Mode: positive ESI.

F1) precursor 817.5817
373.2724 100 (C24H37O3+), 355.2610 88 (C24H35O2+), 356.2639 28, 337.2520 23 (C24H33O+), 374.2759 22, 389.2645 6, 391.2798 5, 338.2554 5, 357.2713 4, 407.2833 4, 371.2502 3, 207.1344 2, 319.2440 2, 375.2787 2, 211.1452 2, 173.1266 2, 241.1938 2, 313.2113 2, 247.1652 2, 430.3305 2, 390.2713 2, 259.1722 2
Result: The ion is C48H81O10+. Likely class: Steroids and steroid derivatives. (p = 1.00). Retention time: 4.5 min.
Structure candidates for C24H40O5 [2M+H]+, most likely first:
  cholic acid, CC(CCC(=O)O)C1CCC2C3C(O)CC4CC(O)CCC4(C)C3CC(O)C12C, p=0.30
  not listed, p=0.70

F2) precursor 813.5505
389.2661 100 (C24H37O4+), 353.2450 66 (C24H33O2+), 407.2775 66 (C24H39O5+), 371.2544 47, 390.2700 27, 354.2496 16, 408.2791 13, 325.2508 12 (C23H33O+), 372.2603 11, 307.2385 9, 335.2353 9 (C24H31O+), 326.2558 4, 343.2617 4, 391.2742 3, 243.1360 3, 308.2389 3, 409.2856 3, 336.2417 2, 231.1709 2, 355.2527 2, 213.1618 2, 373.2632 2
Result: The ion is C48H77O10+. Likely class: Steroids and steroid derivatives. (p = 1.00). Retention time: 4.7 min.

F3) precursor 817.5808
355.2608 100 (C24H35O2+), 373.2715 90 (C24H37O3+), 356.2644 26, 374.2749 22, 371.2561 7 (C24H35O3+), 391.2814 4 (C24H39O4+), 337.2499 4, 375.2776 3, 357.2679 3, 817.5791 3 (precursor), 372.2597 2, 799.5712 2, 353.2466 2, 245.1514 1, 319.2401 1, 338.2542 1, 392.2854 1
Result: The ion is C48H81O10+. (p = 1.00). Retention time: 5.4 min.

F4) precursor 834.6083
373.2720 100 (C24H37O3+), 355.2607 63 (C24H35O2+), 426.3196 47 (C24H44NO5+), 374.2756 24, 356.2652 16, 427.3221 12, 391.2824 12 (C24H39O4+), 817.5817 8 (C48H81O10+), 431.2760 7 (C26H39O5+), 424.3040 7 (C24H42NO5+), 429.2600 6, 371.2570 4 (C24H35O3+), 818.5840 3, 799.5708 3, 375.2755 3, 392.2850 3, 425.3067 2, 357.2674 2, 337.2515 2, 428.3265 2, 800.5719 1, 632.4039 1
Result: The ion is C48H84NO10+. (p = 0.97). Retention time: 5.5 min.

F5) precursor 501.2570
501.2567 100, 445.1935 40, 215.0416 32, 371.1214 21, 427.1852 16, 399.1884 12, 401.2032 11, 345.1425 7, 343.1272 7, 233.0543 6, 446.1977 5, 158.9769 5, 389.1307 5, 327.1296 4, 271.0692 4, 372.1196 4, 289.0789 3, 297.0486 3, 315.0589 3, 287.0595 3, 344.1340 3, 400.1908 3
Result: No confident match or formula. Retention time: 7.7 min.

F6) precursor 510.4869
264.2657 100, 265.2682 19, 282.2787 18 (C18H36NO+), 236.2343 15, 252.2660 13, 224.2309 5, 283.2772 4, 247.2372 3, 228.2341 3, 237.2370 3, 135.1132 3, 95.0803 3, 219.2071 3, 254.2460 3, 253.2706 2, 111.0411 2, 107.0816 2, 201.1816 2, 365.1295 2, 493.4756 2, 121.1010 1, 311.2905 1
Result: [M+H]+ of Cer 18:1;O2/14:0, C32H63NO3 (rule-based lipid annotation). Retention time: 11.2 min.

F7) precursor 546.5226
264.2679 100 (C18H34N+), 283.2582 53, 337.0959 31, 265.2668 23, 282.2732 18, 284.2742 13, 91.0535 11 (C7H7+), 546.5295 11, 235.1293 10, 183.1735 9 (C12H23O+), 227.2004 9 (C14H27O2+), 231.0887 8, 253.2683 8, 306.2788 8 (C20H36NO+), 199.1725 8, 269.1492 7, 290.2457 7 (C19H32NO+), 271.9781 7, 445.3916 7, 529.5081 6, 207.1326 6, 294.1997 6
Result: ceramide; Cer 18:1;O2/18:1; C36H69NO3; [M+H-H2O]+. Double-bond positions are not determined. Retention time: 12.4 min.

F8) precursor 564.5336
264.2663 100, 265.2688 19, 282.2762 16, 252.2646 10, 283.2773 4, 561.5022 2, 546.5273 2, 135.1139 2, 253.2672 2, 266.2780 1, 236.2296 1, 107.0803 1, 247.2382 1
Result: Cer 18:1;O2/18:1, C36H69NO3, [M+H]+; ceramide by its class-specific fragments. Retention time: 12.4 min.

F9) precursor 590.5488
264.2657 100, 265.2687 17, 282.2770 14 (C18H36NO+), 252.2672 12 (C17H34N+), 283.2613 6 (C18H35O2+), 253.2676 3, 587.5145 2, 284.2610 2, 572.5524 1, 235.1290 1, 292.3001 1, 588.5183 1, 554.5285 1, 147.1111 1
Result: [M+H]+ of Cer 18:1;O2/20:2, C38H71NO3 (rule-based lipid annotation). Double-bond positions are not determined. Retention time: 12.7 min.

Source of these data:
Sample origin: Homo sapiens
Acquired on: maXis
Study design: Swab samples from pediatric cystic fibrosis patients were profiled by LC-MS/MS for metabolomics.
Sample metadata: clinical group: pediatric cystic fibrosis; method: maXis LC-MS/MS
Dataset: Pediatric CF samples
